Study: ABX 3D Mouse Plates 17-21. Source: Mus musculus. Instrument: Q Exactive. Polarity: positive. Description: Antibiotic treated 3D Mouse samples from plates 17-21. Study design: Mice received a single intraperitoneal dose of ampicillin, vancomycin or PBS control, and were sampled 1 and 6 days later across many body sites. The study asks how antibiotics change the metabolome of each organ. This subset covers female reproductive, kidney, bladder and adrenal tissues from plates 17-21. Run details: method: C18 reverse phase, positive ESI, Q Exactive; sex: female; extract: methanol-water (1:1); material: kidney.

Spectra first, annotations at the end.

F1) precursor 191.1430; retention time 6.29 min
67.0545 | 11 [C5H7+]
79.0545 | 14 [C6H7+]
81.0701 | 13 [C6H9+]
91.0543 | 11 [C7H7+]
93.0699 | 24 [C7H9+ loss of C6H10O]
95.0855 | 13 [C7H11+ loss of C6H8O]
107.0856 | 21 [C8H11+ loss of C5H8O]
117.0699 | 17 [C9H9+ loss of C4H10O]
121.1012 | 14 [C9H13+ loss of C4H6O]
131.0855 | 41 [C10H11+ loss of C3H8O]
145.1011 | 12 [C11H13+ loss of C2H6O]
147.1170 | 20 [C11H15+ loss of C2H4O]
173.1325 | 60 [C13H17+ loss of H2O]
191.1430 | 100 [C13H19O+ precursor]
F2) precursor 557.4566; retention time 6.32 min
67.0546 | 28 [C5H7+]
69.0702 | 25 [C5H9+]
81.0700 | 44 [C6H9+]
83.0859 | 16 [C6H11+]
95.0856 | 39 [C7H11+]
105.0700 | 25 [C8H9+]
109.1011 | 19 [C8H13+]
119.0856 | 35 [C9H11+]
133.1018 | 16 [C10H13+]
145.1012 | 23 [C11H13+]
161.1329 | 17 [C12H17+]
175.1487 | 16 [C13H19+]
187.1488 | 16 [C14H19+]
557.4562 | 100 [C36H61O4+ precursor]
F3) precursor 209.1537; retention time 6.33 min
67.0546 | 74 [C5H7+]
79.0543 | 12 [C6H7+]
81.0701 | 100 [C6H9+]
93.0699 | 25 [C7H9+]
95.0856 | 94 [C7H11+]
107.0855 | 27 [C8H11+]
109.1012 | 20 [C8H13+]
117.9595 | 33
121.1010 | 9 [C9H13+ loss of C4H8O2]
131.0855 | 20 [C10H11+ loss of C3H10O2]
149.1324 | 27 [C11H17+ loss of C2H4O2]
173.1325 | 25 [C13H17+ loss of 2 H2O]
191.1429 | 9 [C13H19O+ loss of H2O]
209.1536 | 17 [C13H21O2+ precursor]
F4) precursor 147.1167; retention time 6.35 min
64.9277 | 6
67.0545 | 8 [C5H7+ loss of C6H8]
79.0544 | 6 [C6H7+ loss of C5H8]
81.0700 | 5 [C6H9+ loss of C5H6]
91.0543 | 40 [C7H7+ loss of C4H8]
93.0698 | 5 [C7H9+ loss of C4H6]
105.0699 | 74 [C8H9+ loss of C3H6]
105.9539 | 4
119.0856 | 63 [C9H11+ loss of C2H4]
123.9644 | 31
124.0151 | 6
128.9506 | 4
145.1009 | 3
147.1168 | 100 [C11H15+ precursor]
F5) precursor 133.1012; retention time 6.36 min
55.0548 | 4
67.0546 | 3
79.0544 | 4
89.0020 | 29
90.0007 | 4
91.0542 | 55 [C7H7+ loss of C3H6]
92.0575 | 4
98.0072 | 10
105.0699 | 100 [C8H9+ loss of C2H4]
106.0732 | 5
115.9641 | 2
117.9595 | 4
131.0856 | 6
133.1011 | 87 [C10H13+ precursor]
F6) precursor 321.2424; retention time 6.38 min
71.0858 | 4
81.0698 | 6 [C6H9+]
93.0700 | 6 [C7H9+]
95.0854 | 6 [C7H11+]
107.0854 | 4 [C8H11+]
109.0650 | 6 [C7H9O+]
119.0854 | 5 [C9H11+]
121.1008 | 5 [C9H13+]
123.0803 | 24 [C8H11O+]
151.1117 | 31 [C10H15O+]
179.1430 | 45 [C12H19O+]
265.1796 | 16 [C16H25O3+ loss of C4H8]
303.2297 | 6
321.2422 | 100 [C20H33O3+ precursor]
F7) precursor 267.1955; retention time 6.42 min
67.0547 | 40 [C5H7+]
81.0700 | 80 [C6H9+]
93.0701 | 54 [C7H9+]
95.0855 | 77 [C7H11+]
107.0855 | 54 [C8H11+]
109.0647 | 89 [C7H9O+]
119.0851 | 44 [C9H11+]
121.1011 | 37 [C9H13+]
133.1010 | 34 [C10H13+]
169.1015 | 31 [C13H13+ loss of C3H14O3]
179.1426 | 50 [C12H19O+ loss of C4H8O2]
183.1169 | 35 [C14H15+ loss of C2H12O3]
220.9058 | 38
235.1690 | 100 [C15H23O2+ loss of CH4O]
F8) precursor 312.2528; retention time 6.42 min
60.0448 | 38 [C2H6NO+]
67.0547 | 20 [C5H7+]
69.0702 | 29 [C5H9+]
81.0700 | 31 [C6H9+]
83.0860 | 21 [C6H11+]
95.0855 | 33 [C7H11+]
97.1016 | 21 [C7H13+]
107.0857 | 16 [C8H11+]
109.1015 | 17 [C8H13+]
114.1280 | 17 [C7H16N+]
147.1172 | 14 [C11H15+]
270.2437 | 18 [C16H32NO2+ loss of C2H2O]
294.2422 | 15 [C18H32NO2+ loss of H2O]
312.2531 | 100 [C18H34NO3+ precursor]

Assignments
F1 (191.1430): Composition C13H19O+; not identified further.
F2 (557.4566): Composition C36H61O4+; not identified further. Class: Fatty Acyls. (p = 1.00)
F3 (209.1537): Composition C13H21O2+; not identified further.
F4 (147.1167): Composition C11H15+; not identified further.
F5 (133.1012): Composition C10H13+; not identified further.
F6 (321.2424): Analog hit: FA 18:3;O | [M+H-H2O]+ | delta +44.0262 | +C2H4O. 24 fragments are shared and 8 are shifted. Ion formula C20H33O3+. The scaffold is a hypothesis.
F7 (267.1955): Composition C16H27O3+; not identified further. (p = 0.99)
F8 (312.2528): Ion formula probably C18H34NO3+.
